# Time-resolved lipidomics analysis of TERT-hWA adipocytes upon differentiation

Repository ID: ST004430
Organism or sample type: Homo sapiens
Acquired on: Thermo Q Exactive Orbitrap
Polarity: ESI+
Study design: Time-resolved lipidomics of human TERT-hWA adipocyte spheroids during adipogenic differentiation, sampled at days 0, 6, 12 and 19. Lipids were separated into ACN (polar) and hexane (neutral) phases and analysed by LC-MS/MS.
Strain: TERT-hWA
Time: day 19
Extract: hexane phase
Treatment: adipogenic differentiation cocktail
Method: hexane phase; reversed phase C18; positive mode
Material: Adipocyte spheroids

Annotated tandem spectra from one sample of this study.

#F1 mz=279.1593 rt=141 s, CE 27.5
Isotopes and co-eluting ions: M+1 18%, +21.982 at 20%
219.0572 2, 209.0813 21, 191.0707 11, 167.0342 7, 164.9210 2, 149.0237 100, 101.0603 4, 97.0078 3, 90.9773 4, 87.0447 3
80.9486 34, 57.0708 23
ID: Ion C16H23O4+, likely [M+H]+ of C16H22O4; structure open. Class: Benzene and substituted derivatives.
Chance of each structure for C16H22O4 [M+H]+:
2-O-pentan-2-yl 1-O-propyl benzene-1,2-dicarboxylate, CCCOC(=O)c1ccccc1C(=O)OC(C)CCC (6%)
Dibutyl phthalate, CCCCOC(=O)c1ccccc1C(=O)OCCCC (4%)
Diisobutyl phthalate, CC(C)COC(=O)c1ccccc1C(=O)OCC(C)C (3%)
not listed (87%)
Fragment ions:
209.0813: C11H13O4+ (loss of C5H10)
191.0707: C11H11O3+ (loss of C5H12O)
167.0342: C8H7O4+ (loss of C8H16)
149.0237: C8H5O3+ (loss of C8H18O)
57.0708: C4H9+

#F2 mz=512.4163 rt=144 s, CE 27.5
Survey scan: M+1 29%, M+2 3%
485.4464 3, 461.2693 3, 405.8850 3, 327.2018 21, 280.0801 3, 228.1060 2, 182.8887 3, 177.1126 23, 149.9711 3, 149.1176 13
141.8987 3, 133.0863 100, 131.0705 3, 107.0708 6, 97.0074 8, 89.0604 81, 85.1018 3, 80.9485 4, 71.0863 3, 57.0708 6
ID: Ion C26H58NO8+, likely [M+NH4]+ of C26H54O8; structure open.
Chance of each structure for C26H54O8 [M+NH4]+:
Dodecylheptaglycol, CCCCCCCCCCCCOCCOCCOCCOCCOCCOCCOCCO (32%)
CCCCCCCCCCC(C)OCCOCCOCCOCCOCCOCCOCCO (in silico) (4%)
not listed (64%)
Fragment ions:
327.2018: C14H31O8+ (loss of C12H27N)
177.1126: C8H17O4+
149.1176: C7H17O3+
133.0863: C6H13O3+
107.0708: C4H11O3+
89.0604: C4H9O2+
57.0708: C4H9+

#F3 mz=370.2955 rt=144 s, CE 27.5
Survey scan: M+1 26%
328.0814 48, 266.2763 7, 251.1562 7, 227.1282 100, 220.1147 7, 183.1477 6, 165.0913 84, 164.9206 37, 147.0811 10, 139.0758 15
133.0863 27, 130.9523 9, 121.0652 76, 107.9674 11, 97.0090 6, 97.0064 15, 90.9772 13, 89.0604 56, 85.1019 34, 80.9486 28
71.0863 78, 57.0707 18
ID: Ion C21H40NO4+, likely [M+NH4]+ of C21H36O4; structure open.
Chance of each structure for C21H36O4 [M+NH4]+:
CCCCCCC(C)(C)c1ccc(OCCOCCOCCO)cc1 (30%)
not listed (70%)
Fragment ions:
227.1282: C12H19O4+ (loss of C9H21N)
165.0913: C10H13O2+
147.0811: C10H11O+
139.0758: C8H11O2+
121.0652: C8H9O+
85.1019: C6H13+
71.0863: C5H11+
57.0707: C4H9+

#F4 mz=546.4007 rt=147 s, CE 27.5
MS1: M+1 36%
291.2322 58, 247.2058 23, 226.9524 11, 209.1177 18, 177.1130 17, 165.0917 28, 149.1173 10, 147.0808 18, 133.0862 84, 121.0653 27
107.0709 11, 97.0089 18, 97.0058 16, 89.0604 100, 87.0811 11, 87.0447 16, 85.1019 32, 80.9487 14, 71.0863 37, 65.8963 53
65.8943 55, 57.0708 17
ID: Ion C29H56NO8+, likely [M+NH4]+ of C29H52O8; structure open. Class: Phenol ethers.
Chance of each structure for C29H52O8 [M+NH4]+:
CCCCCCCCCc1ccc(OCCOCCOCCOCCOCCOCCOCCO)cc1 (49%)
CCCCCCC(C)(C)c1ccc(OCCOCCOCCOCCOCCOCCOCCO)cc1 (6%)
CCC(C)CCC(CC)c1ccc(OCCOCCOCCOCCOCCOCCOCCO)cc1 (5%)
CC(C)CCCCCCc1ccc(OCCOCCOCCOCCOCCOCCOCCO)cc1 (3%)
not listed (37%)
Fragment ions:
291.2322: C19H31O2+
247.2058: C17H27O+
209.1177: C12H17O3+
165.0917: C10H13O2+
149.1173: C7H17O3+
147.0808: C10H11O+
121.0653: C8H9O+
107.0709: C4H11O3+
87.0811: C5H11O+
87.0447: C4H7O2+
85.1019: C6H13+
71.0863: C5H11+
57.0708: C4H9+

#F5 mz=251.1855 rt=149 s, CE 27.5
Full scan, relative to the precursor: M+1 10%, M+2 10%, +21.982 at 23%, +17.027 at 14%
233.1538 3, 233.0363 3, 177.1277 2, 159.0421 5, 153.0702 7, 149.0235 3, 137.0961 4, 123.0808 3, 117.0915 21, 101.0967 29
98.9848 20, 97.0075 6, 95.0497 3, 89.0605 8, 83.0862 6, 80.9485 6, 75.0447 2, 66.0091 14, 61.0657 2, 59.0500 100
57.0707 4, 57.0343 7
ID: Ion C12H27O5+, likely [M+H]+ of C12H26O5; structure open. Class: Organooxygen compounds.
Chance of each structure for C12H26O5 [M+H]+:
Tetrapropylene glycol, CC(O)COC(C)COC(C)COC(C)CO (31%)
1-[2-[2-(2-hydroxypropoxy)propoxy]propoxy]propan-2-ol, CC(O)COCC(C)OCC(C)OCC(C)O (6%)
3-[3-[3-(3-hydroxypropoxy)propoxy]propoxy]propan-1-ol, OCCCOCCCOCCCOCCCO (5%)
CC(O)COC(C)COCC(C)OCC(C)O (3%)
not listed (55%)
Fragment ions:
117.0915: C6H13O2+ (loss of C6H14O3)
101.0967: C6H13O+ (loss of C6H14O4)
89.0605: C4H9O2+ (loss of C8H18O3)
83.0862: C6H11+ (loss of C6H16O5)
59.0500: C3H7O+ (loss of C9H20O4)
57.0707: C4H9+ (loss of C8H18O5)
57.0343: C3H5O+ (loss of C9H22O4)

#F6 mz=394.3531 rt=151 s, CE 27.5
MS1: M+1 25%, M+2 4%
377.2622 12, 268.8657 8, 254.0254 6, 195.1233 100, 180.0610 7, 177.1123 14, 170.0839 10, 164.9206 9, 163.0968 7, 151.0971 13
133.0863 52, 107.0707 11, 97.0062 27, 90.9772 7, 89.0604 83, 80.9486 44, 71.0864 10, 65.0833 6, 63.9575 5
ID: Ion C21H48NO5+, likely [M+NH4]+ of C21H44O5; structure open. Class: Organooxygen compounds.
Chance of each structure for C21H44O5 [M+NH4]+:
2-[2-[2-(2-tridecoxyethoxy)ethoxy]ethoxy]ethanol, CCCCCCCCCCCCCOCCOCCOCCOCCO (23%)
CCCCCCCCCCCC(C)OCCOCCOCCOCCO (in silico) (4%)
not listed (73%)
Fragment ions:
195.1233: C8H19O5+ (loss of C13H29N)
163.0968: C7H15O4+
151.0971: C6H15O4+
107.0707: C4H11O3+
71.0864: C5H11+

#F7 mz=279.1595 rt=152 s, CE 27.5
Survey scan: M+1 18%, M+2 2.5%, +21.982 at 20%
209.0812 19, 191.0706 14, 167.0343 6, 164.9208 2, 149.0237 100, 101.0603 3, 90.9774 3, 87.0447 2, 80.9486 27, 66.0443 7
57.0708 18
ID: Ion C16H23O4+, likely [M+H]+ of C16H22O4; structure open. Class: Benzene and substituted derivatives.
Chance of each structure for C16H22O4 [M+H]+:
2-O-pentan-2-yl 1-O-propyl benzene-1,2-dicarboxylate, CCCOC(=O)c1ccccc1C(=O)OC(C)CCC (6%)
Dibutyl phthalate, CCCCOC(=O)c1ccccc1C(=O)OCCCC (4%)
Diisobutyl phthalate, CC(C)COC(=O)c1ccccc1C(=O)OCC(C)C (3%)
not listed (87%)
Fragment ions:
209.0812: C11H13O4+ (loss of C5H10)
191.0706: C11H11O3+ (loss of C5H12O)
167.0343: C8H7O4+ (loss of C8H16)
149.0237: C8H5O3+ (loss of C8H18O)
57.0708: C4H9+

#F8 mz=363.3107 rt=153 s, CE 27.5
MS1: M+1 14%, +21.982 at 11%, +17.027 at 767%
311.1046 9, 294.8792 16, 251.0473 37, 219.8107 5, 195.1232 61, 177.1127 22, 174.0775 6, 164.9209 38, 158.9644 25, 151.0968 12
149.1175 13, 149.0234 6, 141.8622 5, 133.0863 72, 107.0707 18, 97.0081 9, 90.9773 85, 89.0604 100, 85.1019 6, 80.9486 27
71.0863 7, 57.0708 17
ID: Ion C20H43O5+, likely [M+H]+ of C20H42O5; structure open. Class: Organooxygen compounds.
Chance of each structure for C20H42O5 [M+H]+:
3,6,9,12-Tetraoxatetracosan-1-ol, CCCCCCCCCCCCOCCOCCOCCOCCO (30%)
2-[2-[2-[2-(3-methylundecoxy)ethoxy]ethoxy]ethoxy]ethanol, CCCCCCCCC(C)CCOCCOCCOCCOCCO (3%)
2-[2-[2-(2-dodecan-2-yloxyethoxy)ethoxy]ethoxy]ethanol, CCCCCCCCCCC(C)OCCOCCOCCOCCO (3%)
not listed (64%)
Fragment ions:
195.1232: C8H19O5+ (loss of C12H24)
151.0968: C6H15O4+
149.1175: C7H17O3+
107.0707: C4H11O3+
85.1019: C6H13+
71.0863: C5H11+
57.0708: C4H9+

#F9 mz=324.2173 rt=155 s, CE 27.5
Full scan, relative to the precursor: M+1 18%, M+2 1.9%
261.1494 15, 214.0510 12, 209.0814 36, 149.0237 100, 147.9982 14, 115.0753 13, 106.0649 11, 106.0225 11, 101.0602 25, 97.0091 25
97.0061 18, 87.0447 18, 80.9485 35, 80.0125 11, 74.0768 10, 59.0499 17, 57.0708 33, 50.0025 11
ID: Composition C18H30NO4+; not identified further.
Chance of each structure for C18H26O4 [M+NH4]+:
2-O-heptyl 1-O-propyl benzene-1,2-dicarboxylate, CCCCCCCOC(=O)c1ccccc1C(=O)OCCC (11%)
4-O-heptyl 1-O-propyl benzene-1,4-dicarboxylate, CCCCCCCOC(=O)c1ccc(C(=O)OCCC)cc1 (5%)
CCCOC(=O)c1ccccc1C(=O)OC(C(C)C)C(C)C (4%)
not listed (80%)
Fragment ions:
261.1494: C16H21O3+ (loss of C2H9NO)
209.0814: C11H13O4+ (loss of C7H17N)
149.0237: C8H5O3+ (loss of C10H25NO)
115.0753: C6H11O2+
101.0602: C5H9O2+
87.0447: C4H7O2+
59.0499: C3H7O+
57.0708: C4H9+

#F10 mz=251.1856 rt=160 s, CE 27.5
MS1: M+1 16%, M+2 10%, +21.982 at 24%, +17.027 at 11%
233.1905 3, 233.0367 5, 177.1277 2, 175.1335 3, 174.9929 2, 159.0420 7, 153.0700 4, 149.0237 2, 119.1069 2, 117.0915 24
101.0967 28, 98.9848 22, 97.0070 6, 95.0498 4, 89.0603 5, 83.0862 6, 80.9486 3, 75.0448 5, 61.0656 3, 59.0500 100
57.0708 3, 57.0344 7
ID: Ion C12H27O5+, likely [M+H]+ of C12H26O5; structure open. Class: Organooxygen compounds.
Chance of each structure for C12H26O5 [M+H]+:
Tetrapropylene glycol, CC(O)COC(C)COC(C)COC(C)CO (31%)
1-[2-[2-(2-hydroxypropoxy)propoxy]propoxy]propan-2-ol, CC(O)COCC(C)OCC(C)OCC(C)O (6%)
3-[3-[3-(3-hydroxypropoxy)propoxy]propoxy]propan-1-ol, OCCCOCCCOCCCOCCCO (5%)
CC(O)COC(C)COCC(C)OCC(C)O (3%)
not listed (55%)
Fragment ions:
117.0915: C6H13O2+ (loss of C6H14O3)
101.0967: C6H13O+ (loss of C6H14O4)
89.0603: C4H9O2+ (loss of C8H18O3)
83.0862: C6H11+ (loss of C6H16O5)
75.0448: C3H7O2+ (loss of C9H20O3)
59.0500: C3H7O+ (loss of C9H20O4)
57.0344: C3H5O+ (loss of C9H22O4)

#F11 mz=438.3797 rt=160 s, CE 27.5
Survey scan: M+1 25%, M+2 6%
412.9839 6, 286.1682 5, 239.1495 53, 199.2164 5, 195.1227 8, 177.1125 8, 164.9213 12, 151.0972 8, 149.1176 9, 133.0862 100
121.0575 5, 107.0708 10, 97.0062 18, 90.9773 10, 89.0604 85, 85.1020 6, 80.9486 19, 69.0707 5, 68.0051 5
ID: Ion C23H52NO6+, likely [M+NH4]+ of C23H48O6; structure open. Class: Organooxygen compounds.
Chance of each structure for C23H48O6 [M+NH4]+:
2-[2-[2-[2-(2-tridecoxyethoxy)ethoxy]ethoxy]ethoxy]ethanol, CCCCCCCCCCCCCOCCOCCOCCOCCOCCO (30%)
CCCCCCCCCCCC(C)OCCOCCOCCOCCOCCO (in silico) (7%)
not listed (63%)
Fragment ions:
239.1495: C10H23O6+ (loss of C13H29N)
195.1227: C8H19O5+
151.0972: C6H15O4+
149.1176: C7H17O3+
107.0708: C4H11O3+
85.1020: C6H13+
69.0707: C5H9+

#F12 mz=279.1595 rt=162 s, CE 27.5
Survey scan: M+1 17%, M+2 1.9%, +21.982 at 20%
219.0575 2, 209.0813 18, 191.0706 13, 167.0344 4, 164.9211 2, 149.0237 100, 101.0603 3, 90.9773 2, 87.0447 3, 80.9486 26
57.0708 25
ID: Ion C16H23O4+, likely [M+H]+ of C16H22O4; structure open.
Chance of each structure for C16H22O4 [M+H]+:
2-O-pentan-2-yl 1-O-propyl benzene-1,2-dicarboxylate, CCCOC(=O)c1ccccc1C(=O)OC(C)CCC (6%)
Dibutyl phthalate, CCCCOC(=O)c1ccccc1C(=O)OCCCC (4%)
Diisobutyl phthalate, CC(C)COC(=O)c1ccccc1C(=O)OCC(C)C (3%)
not listed (87%)
Fragment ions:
209.0813: C11H13O4+ (loss of C5H10)
191.0706: C11H11O3+ (loss of C5H12O)
167.0344: C8H7O4+ (loss of C8H16)
149.0237: C8H5O3+ (loss of C8H18O)
57.0708: C4H9+

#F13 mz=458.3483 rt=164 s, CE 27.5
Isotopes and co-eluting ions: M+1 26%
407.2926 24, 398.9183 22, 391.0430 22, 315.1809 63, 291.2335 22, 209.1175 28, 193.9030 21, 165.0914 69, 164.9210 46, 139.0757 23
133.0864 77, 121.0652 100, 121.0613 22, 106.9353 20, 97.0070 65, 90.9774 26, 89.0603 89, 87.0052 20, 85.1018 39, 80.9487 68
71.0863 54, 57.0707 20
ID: Ion C25H48NO6+, likely [M+NH4]+ of C25H44O6; structure open.
Chance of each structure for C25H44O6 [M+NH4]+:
CCCCCCC(C)(C)c1ccc(OCCOCCOCCOCCOCCO)cc1 (15%)
CCCCCCCCCc1ccc(OCCOCCOCCOCCOCCO)cc1 (7%)
not listed (78%)
Fragment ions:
315.1809: C16H27O6+ (loss of C9H21N)
209.1175: C12H17O3+
165.0914: C10H13O2+
139.0757: C8H11O2+
121.0652: C8H9O+
85.1018: C6H13+
71.0863: C5H11+
57.0707: C4H9+

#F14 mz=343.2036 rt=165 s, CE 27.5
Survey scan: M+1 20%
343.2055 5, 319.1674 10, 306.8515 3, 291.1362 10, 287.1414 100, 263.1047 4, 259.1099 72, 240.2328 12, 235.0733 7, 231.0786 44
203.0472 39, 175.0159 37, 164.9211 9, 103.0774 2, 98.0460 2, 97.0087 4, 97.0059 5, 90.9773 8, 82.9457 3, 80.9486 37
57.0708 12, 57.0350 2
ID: Ion C18H32O4P+, likely [M+H]+ of C18H31O4P; structure open.
Chance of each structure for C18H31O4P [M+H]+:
(2,4-ditert-butylphenyl) diethyl phosphate, CCOP(=O)(OCC)Oc1ccc(C(C)(C)C)cc1C(C)(C)C (33%)
2,6-ditert-butyl-4-diethoxyphosphorylphenol, CCOP(=O)(OCC)c1cc(C(C)(C)C)c(O)c(C(C)(C)C)c1 (13%)
not listed (54%)
Fragment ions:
343.2055: precursor
287.1414: C14H24O4P+ (loss of C4H8)
259.1099: C12H20O4P+ (loss of C6H12)
231.0786: C10H16O4P+ (loss of C8H16)
203.0472: C8H12O4P+ (loss of C10H20)
175.0159: C6H8O4P+ (loss of C12H24)
97.0059: CH6O3P+
57.0708: C4H9+

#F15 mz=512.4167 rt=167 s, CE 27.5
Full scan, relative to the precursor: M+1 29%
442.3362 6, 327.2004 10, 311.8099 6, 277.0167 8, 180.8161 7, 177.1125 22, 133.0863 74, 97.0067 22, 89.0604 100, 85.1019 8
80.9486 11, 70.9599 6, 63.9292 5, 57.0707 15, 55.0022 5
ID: Ion C26H58NO8+, likely [M+NH4]+ of C26H54O8; structure open.
Chance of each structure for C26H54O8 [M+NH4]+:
Dodecylheptaglycol, CCCCCCCCCCCCOCCOCCOCCOCCOCCOCCOCCO (32%)
CCCCCCCCCCC(C)OCCOCCOCCOCCOCCOCCOCCO (in silico) (4%)
not listed (64%)
Fragment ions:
177.1125: C8H17O4+
133.0863: C6H13O3+
89.0604: C4H9O2+
85.1019: C6H13+
57.0707: C4H9+

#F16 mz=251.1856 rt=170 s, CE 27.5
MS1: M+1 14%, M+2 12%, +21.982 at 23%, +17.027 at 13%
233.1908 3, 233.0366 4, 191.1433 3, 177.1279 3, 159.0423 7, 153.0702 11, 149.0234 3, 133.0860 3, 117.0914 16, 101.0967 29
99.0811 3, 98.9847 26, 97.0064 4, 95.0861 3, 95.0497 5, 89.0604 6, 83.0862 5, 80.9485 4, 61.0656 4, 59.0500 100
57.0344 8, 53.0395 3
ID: Ion C12H27O5+, likely [M+H]+ of C12H26O5; structure open. Class: Organooxygen compounds.
Chance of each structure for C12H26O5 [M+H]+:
Tetrapropylene glycol, CC(O)COC(C)COC(C)COC(C)CO (31%)
1-[2-[2-(2-hydroxypropoxy)propoxy]propoxy]propan-2-ol, CC(O)COCC(C)OCC(C)OCC(C)O (6%)
3-[3-[3-(3-hydroxypropoxy)propoxy]propoxy]propan-1-ol, OCCCOCCCOCCCOCCCO (5%)
CC(O)COC(C)COCC(C)OCC(C)O (3%)
not listed (55%)
Fragment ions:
117.0914: C6H13O2+ (loss of C6H14O3)
101.0967: C6H13O+ (loss of C6H14O4)
95.0497: C6H7O+ (loss of C6H20O4)
89.0604: C4H9O2+ (loss of C8H18O3)
83.0862: C6H11+ (loss of C6H16O5)
59.0500: C3H7O+ (loss of C9H20O4)
57.0344: C3H5O+ (loss of C9H22O4)

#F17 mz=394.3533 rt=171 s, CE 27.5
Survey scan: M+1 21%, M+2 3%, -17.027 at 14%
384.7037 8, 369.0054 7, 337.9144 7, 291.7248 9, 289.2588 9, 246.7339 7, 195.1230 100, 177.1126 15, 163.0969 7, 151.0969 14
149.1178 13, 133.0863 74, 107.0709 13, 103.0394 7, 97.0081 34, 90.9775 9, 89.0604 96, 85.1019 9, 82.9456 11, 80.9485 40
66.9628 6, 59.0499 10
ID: Ion C21H48NO5+, likely [M+NH4]+ of C21H44O5; structure open. Class: Organooxygen compounds.
Chance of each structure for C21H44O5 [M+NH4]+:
2-[2-[2-(2-tridecoxyethoxy)ethoxy]ethoxy]ethanol, CCCCCCCCCCCCCOCCOCCOCCOCCO (23%)
CCCCCCCCCCCC(C)OCCOCCOCCOCCO (in silico) (4%)
not listed (73%)
Fragment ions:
195.1230: C8H19O5+ (loss of C13H29N)
163.0969: C7H15O4+
151.0969: C6H15O4+
149.1178: C7H17O3+
107.0709: C4H11O3+
103.0394: C4H7O3+
85.1019: C6H13+
59.0499: C3H7O+

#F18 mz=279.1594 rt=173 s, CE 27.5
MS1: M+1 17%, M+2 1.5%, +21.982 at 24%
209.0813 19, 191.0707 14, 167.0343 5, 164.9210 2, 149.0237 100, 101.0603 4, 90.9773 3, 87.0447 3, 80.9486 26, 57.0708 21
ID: Ion C16H23O4+, likely [M+H]+ of C16H22O4; structure open. Class: Benzene and substituted derivatives.
Chance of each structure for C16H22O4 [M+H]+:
2-O-pentan-2-yl 1-O-propyl benzene-1,2-dicarboxylate, CCCOC(=O)c1ccccc1C(=O)OC(C)CCC (6%)
Dibutyl phthalate, CCCCOC(=O)c1ccccc1C(=O)OCCCC (4%)
Diisobutyl phthalate, CC(C)COC(=O)c1ccccc1C(=O)OCC(C)C (3%)
not listed (87%)
Fragment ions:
209.0813: C11H13O4+ (loss of C5H10)
191.0707: C11H11O3+ (loss of C5H12O)
167.0343: C8H7O4+ (loss of C8H16)
149.0237: C8H5O3+ (loss of C8H18O)
57.0708: C4H9+

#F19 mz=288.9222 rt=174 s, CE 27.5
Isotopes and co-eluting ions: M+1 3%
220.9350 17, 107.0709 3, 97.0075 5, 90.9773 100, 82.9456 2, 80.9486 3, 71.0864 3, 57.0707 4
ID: Unknown.

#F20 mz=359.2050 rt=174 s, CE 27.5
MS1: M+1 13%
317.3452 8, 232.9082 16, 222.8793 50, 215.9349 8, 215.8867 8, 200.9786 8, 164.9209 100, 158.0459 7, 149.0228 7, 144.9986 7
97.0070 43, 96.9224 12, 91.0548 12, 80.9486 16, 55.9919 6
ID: No annotation.
